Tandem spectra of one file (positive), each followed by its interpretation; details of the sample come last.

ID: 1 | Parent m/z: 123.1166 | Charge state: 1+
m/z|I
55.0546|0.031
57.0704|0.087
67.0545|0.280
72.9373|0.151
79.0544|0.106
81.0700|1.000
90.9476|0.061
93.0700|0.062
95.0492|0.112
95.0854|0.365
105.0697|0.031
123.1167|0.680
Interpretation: Ion formula C9H15+; adduct and structure open. Confidence 1.00. tR 2.3 min.
Peak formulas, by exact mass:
m/z 123.1167 C9H15+ precursor
m/z 95.0854 C7H11+ loss of C2H4
m/z 93.0700 C7H9+ loss of C2H6
m/z 81.0700 C6H9+ loss of C3H6
m/z 79.0544 C6H7+ loss of C3H8
m/z 67.0545 C5H7+ loss of C4H8
m/z 57.0704 C4H9+ loss of C5H6

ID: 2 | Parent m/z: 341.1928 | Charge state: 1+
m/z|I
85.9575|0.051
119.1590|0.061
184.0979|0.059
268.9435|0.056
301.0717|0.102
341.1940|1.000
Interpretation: Unassigned. tR 2.3 min.

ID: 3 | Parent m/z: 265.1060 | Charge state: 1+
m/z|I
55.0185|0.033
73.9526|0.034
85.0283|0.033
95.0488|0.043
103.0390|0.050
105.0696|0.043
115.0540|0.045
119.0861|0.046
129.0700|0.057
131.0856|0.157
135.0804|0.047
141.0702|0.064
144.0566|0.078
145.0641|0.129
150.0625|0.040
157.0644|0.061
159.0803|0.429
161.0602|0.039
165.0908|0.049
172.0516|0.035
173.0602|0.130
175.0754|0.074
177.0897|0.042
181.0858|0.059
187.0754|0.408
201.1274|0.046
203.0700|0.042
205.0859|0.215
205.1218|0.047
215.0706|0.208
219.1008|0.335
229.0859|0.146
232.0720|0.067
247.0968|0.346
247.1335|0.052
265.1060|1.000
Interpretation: Ion formula C14H17O5+; adduct and structure open. Confidence 0.93. tR 2.4 min.
Peak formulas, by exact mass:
m/z 265.1060 C14H17O5+ precursor
m/z 247.0968 C14H15O4+ loss of H2O
m/z 232.0720 C13H12O4+•
m/z 229.0859 C14H13O3+ loss of 2 H2O
m/z 219.1008 C13H15O3+ loss of CH2O2
m/z 215.0706 C13H11O3+ loss of CH6O2
m/z 205.0859 C12H13O3+ loss of C2H4O2
m/z 203.0700 C12H11O3+ loss of C2H6O2
m/z 187.0754 C12H11O2+ loss of C2H6O3
m/z 181.0858 C10H13O3+ loss of C4H4O2
m/z 175.0754 C11H11O2+ loss of C3H6O3
m/z 173.0602 C11H9O2+ loss of C3H8O3
m/z 165.0908 C10H13O2+
m/z 161.0602 C10H9O2+
m/z 159.0803 C11H11O+
m/z 157.0644 C11H9O+
m/z 145.0641 C10H9O+
m/z 144.0566 C10H8O+•
m/z 141.0702 C11H9+
m/z 135.0804 C9H11O+
m/z 131.0856 C10H11+
m/z 129.0700 C10H9+
m/z 119.0861 C9H11+
m/z 115.0540 C9H7+
m/z 105.0696 C8H9+
m/z 103.0390 C4H7O3+
m/z 95.0488 C6H7O+
m/z 85.0283 C4H5O2+
m/z 55.0185 C3H3O+

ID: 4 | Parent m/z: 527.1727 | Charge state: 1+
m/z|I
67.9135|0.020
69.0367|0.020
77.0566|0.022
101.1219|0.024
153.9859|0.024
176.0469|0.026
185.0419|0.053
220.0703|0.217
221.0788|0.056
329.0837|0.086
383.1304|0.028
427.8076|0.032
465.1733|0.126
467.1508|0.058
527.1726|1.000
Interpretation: Ion C22H32NaO13+, likely [M+Na]+ of C22H32O13; structure open. Confidence 0.94. tR 2.5 min.
Peak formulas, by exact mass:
m/z 527.1726 C22H32NaO13+ precursor
m/z 467.1508 C20H28NaO11+ loss of C2H4O2
m/z 465.1733 C21H30NaO10+ loss of CH2O3
m/z 383.1304 C16H24NaO9+
m/z 329.0837 C12H18NaO9+
m/z 221.0788 C10H14NaO4+
m/z 220.0703 C10H13NaO4+•
m/z 185.0419 C6H10NaO5+
m/z 176.0469 C10H8O3+•
Candidates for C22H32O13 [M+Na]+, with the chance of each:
COc1cc(CCO)cc(OC)c1OC1OC(COC(=O)CC(C)(O)CC(=O)O)C(O)C(O)C1O (in silico): 0.10
COc1cc(CC(O)CO)ccc1OC1OC(COC(=O)CC(C)(O)CC(=O)O)C(O)C(O)C1O (in silico): 0.04
not listed: 0.86

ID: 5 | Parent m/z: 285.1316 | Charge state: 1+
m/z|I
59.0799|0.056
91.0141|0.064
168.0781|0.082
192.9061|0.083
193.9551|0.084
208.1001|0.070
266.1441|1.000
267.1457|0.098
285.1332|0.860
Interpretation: Not annotated. tR 2.5 min.

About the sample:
Source: Homo sapiens
Mass spectrometer: Q Exactive
Extract: ethanol-water (9:1)
Material: stool
Treatment: sleep restriction/sleep loss
Method: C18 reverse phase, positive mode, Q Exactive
Time: visit 2
Project: ONR Primary - Stool
